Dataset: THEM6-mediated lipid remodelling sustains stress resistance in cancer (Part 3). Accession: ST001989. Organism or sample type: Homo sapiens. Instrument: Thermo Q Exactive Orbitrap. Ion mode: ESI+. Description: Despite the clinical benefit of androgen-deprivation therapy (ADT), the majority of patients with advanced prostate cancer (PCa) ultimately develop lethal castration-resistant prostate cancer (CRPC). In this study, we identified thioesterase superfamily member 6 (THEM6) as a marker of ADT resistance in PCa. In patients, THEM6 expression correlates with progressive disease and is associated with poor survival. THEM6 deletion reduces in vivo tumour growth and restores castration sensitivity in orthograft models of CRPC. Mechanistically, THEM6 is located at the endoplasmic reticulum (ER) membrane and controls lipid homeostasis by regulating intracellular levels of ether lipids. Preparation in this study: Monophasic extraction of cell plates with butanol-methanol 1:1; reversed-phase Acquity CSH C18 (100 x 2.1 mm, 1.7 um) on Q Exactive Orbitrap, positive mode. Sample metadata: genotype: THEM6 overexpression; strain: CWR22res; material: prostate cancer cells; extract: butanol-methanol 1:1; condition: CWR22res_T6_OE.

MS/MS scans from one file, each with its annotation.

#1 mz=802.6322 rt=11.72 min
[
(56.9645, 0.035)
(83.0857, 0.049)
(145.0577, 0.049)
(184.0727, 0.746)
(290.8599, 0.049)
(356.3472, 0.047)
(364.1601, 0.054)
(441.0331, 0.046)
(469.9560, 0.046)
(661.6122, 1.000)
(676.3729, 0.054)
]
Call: Ion formula C45H89NO8P+; adduct and structure open. (p = 0.99).
Peak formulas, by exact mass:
  661.6122 C43H81O4+
  184.0727 C5H15NO4P+
  83.0857 C6H11+

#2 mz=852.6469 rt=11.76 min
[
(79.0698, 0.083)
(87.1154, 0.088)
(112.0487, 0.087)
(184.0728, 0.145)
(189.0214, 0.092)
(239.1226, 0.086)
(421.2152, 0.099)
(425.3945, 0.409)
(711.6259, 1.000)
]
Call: Precursor ion composition C49H91NO8P+; no structure assigned.
Peak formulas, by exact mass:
  711.6259 C47H83O4+
  184.0728 C5H15NO4P+

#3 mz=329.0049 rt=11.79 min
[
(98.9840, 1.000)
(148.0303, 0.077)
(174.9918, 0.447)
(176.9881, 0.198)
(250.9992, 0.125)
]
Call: Likely formula C10H14N2O4S2 ([M+K]+, ion C10H14KN2O4S2+). (p = 0.99).
Peak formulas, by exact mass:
  250.9992 C9H10KNO3S+•
  176.9881 C6H6KN2S+
  98.9840 C2H4KO2+

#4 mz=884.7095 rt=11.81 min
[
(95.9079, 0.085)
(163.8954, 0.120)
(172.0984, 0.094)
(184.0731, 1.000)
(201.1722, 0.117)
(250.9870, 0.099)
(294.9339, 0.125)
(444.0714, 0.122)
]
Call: Best ion formula, uncertain: C51H99NO8P+. Class: Glycerophospholipids. (p = 0.72).
Peak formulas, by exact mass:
  184.0731 C5H15NO4P+

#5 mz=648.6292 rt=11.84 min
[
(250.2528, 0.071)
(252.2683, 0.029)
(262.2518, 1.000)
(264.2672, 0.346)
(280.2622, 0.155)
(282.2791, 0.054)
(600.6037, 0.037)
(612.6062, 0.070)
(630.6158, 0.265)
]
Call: [M+H]+ of Cer 42:2;O2, C42H81NO3 (rule-based lipid annotation).
Peak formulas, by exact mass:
  630.6158 C42H80NO2+
  612.6062 C42H78NO+
  282.2791 C18H36NO+
  280.2622 C18H34NO+
  264.2672 C18H34N+
  262.2518 C18H32N+
  250.2528 C17H32N+

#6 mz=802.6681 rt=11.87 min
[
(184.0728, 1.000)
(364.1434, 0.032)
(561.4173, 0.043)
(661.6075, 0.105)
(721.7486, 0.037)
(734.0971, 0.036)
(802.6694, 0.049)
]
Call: Level 3: PC O-38:1 | C46H92NO7P | [M+H]+. Sum composition; the individual chains are not resolved.
Peak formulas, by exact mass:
  802.6694 C46H93NO7P+ precursor
  661.6075 C43H81O4+
  184.0728 C5H15NO4P+

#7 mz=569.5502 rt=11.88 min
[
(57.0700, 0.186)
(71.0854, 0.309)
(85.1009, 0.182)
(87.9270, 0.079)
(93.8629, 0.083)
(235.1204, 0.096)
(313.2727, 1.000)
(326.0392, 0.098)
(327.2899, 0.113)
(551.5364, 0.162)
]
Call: Ion formula C36H73O4+; adduct and structure open. Class: Glycerolipids. (p = 1.00).
Peak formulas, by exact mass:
  551.5364 C36H71O3+
  327.2899 C20H39O3+
  313.2727 C19H37O3+
  85.1009 C6H13+
  71.0854 C5H11+
  57.0700 C4H9+

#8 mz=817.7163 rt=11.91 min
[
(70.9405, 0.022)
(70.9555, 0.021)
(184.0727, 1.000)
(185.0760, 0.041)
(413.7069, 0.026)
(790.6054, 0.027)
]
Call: Fragments are those of a sphingomyelin. Mass fits SM 42:0;O2, C47H97N2O6P, as [M+H]+.
Peak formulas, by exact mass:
  184.0727 C5H15NO4P+

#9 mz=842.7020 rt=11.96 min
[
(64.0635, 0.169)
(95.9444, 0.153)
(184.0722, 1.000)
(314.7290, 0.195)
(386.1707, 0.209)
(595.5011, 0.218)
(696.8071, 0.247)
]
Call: Level 4: C49H97NO7P+.
Peak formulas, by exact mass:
  595.5011 C33H72O6P+
  184.0722 C5H15NO4P+

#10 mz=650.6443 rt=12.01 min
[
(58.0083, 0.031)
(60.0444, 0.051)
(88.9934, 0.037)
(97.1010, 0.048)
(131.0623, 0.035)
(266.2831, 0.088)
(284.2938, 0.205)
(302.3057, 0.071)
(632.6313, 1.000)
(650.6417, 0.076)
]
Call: Ion formula C42H84NO3+; adduct and structure open. Class: Sphingolipids. (p = 1.00).
Peak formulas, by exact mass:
  650.6417 C42H84NO3+ precursor
  632.6313 C42H82NO2+
  302.3057 C18H40NO2+
  284.2938 C18H38NO+
  266.2831 C18H36N+
  97.1010 C7H13+
  60.0444 C2H6NO+

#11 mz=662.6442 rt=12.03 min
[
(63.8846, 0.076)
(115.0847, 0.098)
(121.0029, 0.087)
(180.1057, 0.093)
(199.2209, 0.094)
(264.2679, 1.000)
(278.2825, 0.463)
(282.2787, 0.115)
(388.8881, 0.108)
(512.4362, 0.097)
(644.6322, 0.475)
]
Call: Fragments are those of a ceramide. Mass fits Cer 43:2;O2, C43H83NO3, as [M+H]+. Sum composition; the individual chains are not resolved.
Peak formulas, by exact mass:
  644.6322 C43H82NO2+
  282.2787 C18H36NO+
  278.2825 C19H36N+
  264.2679 C18H34N+

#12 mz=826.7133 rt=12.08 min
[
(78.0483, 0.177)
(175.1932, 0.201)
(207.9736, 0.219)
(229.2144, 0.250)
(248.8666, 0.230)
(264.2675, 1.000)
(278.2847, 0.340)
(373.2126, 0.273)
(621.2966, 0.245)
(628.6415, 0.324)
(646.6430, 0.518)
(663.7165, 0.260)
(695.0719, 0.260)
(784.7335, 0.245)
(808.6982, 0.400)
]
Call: HexCer 43:1;O2, C49H95NO8, [M+H]+; hexosylceramide by its class-specific fragments.
Peak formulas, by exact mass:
  808.6982 C49H94NO7+
  278.2847 C19H36N+
  264.2675 C18H34N+
  229.2144 C14H29O2+

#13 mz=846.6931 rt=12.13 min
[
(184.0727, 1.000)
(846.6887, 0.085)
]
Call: [M+H]+ of PC 40:0, C48H96NO8P. (p = 1.00).
Peak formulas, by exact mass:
  846.6887 C48H97NO8P+ precursor
  184.0727 C5H15NO4P+

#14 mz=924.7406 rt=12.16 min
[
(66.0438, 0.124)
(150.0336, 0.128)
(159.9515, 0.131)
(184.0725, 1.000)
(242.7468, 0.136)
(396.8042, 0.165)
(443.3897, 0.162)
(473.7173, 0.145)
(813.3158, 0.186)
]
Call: [M+H]+ of PC 46:3, C54H102NO8P (rule-based lipid annotation).
Peak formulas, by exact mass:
  184.0725 C5H15NO4P+

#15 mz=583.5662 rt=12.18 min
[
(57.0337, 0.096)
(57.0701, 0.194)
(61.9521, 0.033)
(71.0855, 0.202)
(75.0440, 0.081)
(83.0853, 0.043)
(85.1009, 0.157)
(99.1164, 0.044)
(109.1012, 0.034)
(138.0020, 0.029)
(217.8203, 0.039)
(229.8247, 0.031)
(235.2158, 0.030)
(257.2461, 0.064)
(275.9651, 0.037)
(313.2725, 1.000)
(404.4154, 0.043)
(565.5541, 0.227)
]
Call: Ion formula C37H75O4+; adduct and structure open. (p = 1.00).
Peak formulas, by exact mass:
  565.5541 C37H73O3+
  313.2725 C19H37O3+
  257.2461 C16H33O2+
  99.1164 C7H15+
  85.1009 C6H13+
  83.0853 C6H11+
  75.0440 C3H7O2+
  71.0855 C5H11+
  57.0701 C4H9+
  57.0337 C3H5O+

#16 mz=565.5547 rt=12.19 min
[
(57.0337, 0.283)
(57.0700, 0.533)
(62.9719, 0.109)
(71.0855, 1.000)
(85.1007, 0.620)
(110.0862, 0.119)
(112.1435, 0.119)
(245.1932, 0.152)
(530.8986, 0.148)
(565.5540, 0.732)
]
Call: Ion formula C37H73O3+; adduct and structure open. This ion alone may not settle the call. (p = 0.95).
Peak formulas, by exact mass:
  565.5540 C37H73O3+ precursor
  85.1007 C6H13+
  71.0855 C5H11+
  57.0700 C4H9+
  57.0337 C3H5O+

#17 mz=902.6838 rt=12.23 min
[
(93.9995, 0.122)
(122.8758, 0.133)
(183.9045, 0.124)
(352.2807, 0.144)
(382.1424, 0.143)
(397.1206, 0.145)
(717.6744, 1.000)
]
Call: PS 44:1, C50H96NO10P, [M+H]+; phosphatidylserine by its class-specific fragments. Sum composition; the individual chains are not resolved.
Peak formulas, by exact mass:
  717.6744 C47H89O4+

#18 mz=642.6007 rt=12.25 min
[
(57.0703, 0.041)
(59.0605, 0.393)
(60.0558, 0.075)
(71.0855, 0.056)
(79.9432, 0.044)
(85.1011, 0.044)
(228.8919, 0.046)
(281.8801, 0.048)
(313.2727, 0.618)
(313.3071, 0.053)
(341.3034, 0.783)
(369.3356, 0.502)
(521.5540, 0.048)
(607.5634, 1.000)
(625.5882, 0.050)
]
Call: [M+NH4]+ of DG 36:0, C39H76O5 (rule-based lipid annotation).
Peak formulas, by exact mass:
  607.5634 C39H75O4+
  369.3356 C23H45O3+
  341.3034 C21H41O3+
  313.2727 C19H37O3+
  85.1011 C6H13+
  71.0855 C5H11+
  57.0703 C4H9+

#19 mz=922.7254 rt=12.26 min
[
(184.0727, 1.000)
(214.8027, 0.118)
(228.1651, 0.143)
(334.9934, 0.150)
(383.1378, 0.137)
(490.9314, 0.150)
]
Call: phosphatidylcholine; PC 46:4; C54H100NO8P; [M+H]+.
Peak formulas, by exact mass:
  383.1378 C22H24O4P+
  184.0727 C5H15NO4P+

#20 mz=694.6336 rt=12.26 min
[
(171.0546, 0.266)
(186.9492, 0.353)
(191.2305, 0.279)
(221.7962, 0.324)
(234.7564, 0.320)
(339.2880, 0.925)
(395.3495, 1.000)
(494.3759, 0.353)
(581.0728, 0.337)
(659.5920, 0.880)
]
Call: Lipid: DG 18:1_22:1 (C43H80O5, [M+NH4]+).
Peak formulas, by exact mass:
  659.5920 C43H79O4+
  395.3495 C25H47O3+
  339.2880 C21H39O3+

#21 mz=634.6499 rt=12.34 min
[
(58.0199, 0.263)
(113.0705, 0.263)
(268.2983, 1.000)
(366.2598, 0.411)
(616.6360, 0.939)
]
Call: Ion formula C42H84NO2+; adduct and structure open. (p = 0.98).
Peak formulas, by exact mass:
  616.6360 C42H82NO+
  268.2983 C18H38N+
Possible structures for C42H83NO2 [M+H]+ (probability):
  N-[(2S,3R)-3-hydroxyoctadecan-2-yl]tetracos-15-enamide, CCCCCCCCC=CCCCCCCCCCCCCCC(=O)NC(C)C(O)CCCCCCCCCCCCCCC 12%
  none of these 88%

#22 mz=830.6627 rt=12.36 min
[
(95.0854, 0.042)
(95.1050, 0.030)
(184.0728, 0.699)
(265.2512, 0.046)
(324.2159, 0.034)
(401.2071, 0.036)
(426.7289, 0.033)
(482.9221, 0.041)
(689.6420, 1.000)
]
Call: Ion formula C47H93NO8P+; adduct and structure open. (p = 0.97).
Peak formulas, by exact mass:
  689.6420 C45H85O4+
  265.2512 C18H33O+
  184.0728 C5H15NO4P+
  95.0854 C7H11+

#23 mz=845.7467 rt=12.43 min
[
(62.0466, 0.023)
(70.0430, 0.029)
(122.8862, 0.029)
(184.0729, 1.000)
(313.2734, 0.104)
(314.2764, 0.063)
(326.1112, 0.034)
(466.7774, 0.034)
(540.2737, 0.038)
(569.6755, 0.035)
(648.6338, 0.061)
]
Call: sphingomyelin; SM 44:0;O2; C49H101N2O6P; [M+H]+. Sum composition; the individual chains are not resolved.
Peak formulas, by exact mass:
  313.2734 C19H37O3+
  184.0729 C5H15NO4P+

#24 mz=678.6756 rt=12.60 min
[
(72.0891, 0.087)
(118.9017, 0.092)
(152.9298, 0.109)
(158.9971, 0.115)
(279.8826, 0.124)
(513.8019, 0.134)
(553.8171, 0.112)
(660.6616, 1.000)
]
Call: Ion formula C44H88NO3+; adduct and structure open. (p = 0.90).
Peak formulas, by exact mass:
  660.6616 C44H86NO2+

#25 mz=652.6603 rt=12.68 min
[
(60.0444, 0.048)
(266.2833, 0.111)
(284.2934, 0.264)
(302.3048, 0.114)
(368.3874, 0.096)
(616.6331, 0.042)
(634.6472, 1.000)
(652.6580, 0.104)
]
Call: [M+H]+ of Cer 42:0;O2, C42H85NO3; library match, given at the level the spectrum supports.
Peak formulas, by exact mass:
  652.6580 C42H86NO3+ precursor
  634.6472 C42H84NO2+
  368.3874 C24H50NO+
  302.3048 C18H40NO2+
  284.2934 C18H38NO+
  266.2833 C18H36N+

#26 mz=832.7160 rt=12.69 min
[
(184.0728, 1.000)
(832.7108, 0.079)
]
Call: [M+H]+ of PC O-40:0, C48H98NO7P. (p = 0.99).
Peak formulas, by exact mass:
  832.7108 C48H99NO7P+ precursor
  184.0728 C5H15NO4P+

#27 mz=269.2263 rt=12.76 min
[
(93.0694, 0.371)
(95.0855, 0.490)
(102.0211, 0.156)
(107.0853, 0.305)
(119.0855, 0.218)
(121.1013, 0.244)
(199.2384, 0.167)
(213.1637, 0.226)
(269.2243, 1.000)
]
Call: Ion formula C20H29+; adduct and structure open. (p = 0.99).
Peak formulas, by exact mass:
  269.2243 C20H29+ precursor
  213.1637 C16H21+
  121.1013 C9H13+
  119.0855 C9H11+
  107.0853 C8H11+
  95.0855 C7H11+
  93.0694 C7H9+

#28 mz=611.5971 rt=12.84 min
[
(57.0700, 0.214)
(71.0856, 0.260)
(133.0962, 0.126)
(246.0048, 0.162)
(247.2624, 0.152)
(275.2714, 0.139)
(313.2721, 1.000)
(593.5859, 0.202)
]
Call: Ion formula C39H79O4+; adduct and structure open. Class: Glycerolipids. (p = 1.00).
Peak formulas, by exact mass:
  593.5859 C39H77O3+
  313.2721 C19H37O3+
  275.2714 C20H35+
  71.0856 C5H11+
  57.0700 C4H9+

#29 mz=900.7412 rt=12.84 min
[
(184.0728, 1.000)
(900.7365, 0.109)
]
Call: Likely formula C52H102NO8P ([M+H]+, ion C52H103NO8P+). (p = 1.00).
Peak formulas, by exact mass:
  900.7365 C52H103NO8P+ precursor
  184.0728 C5H15NO4P+
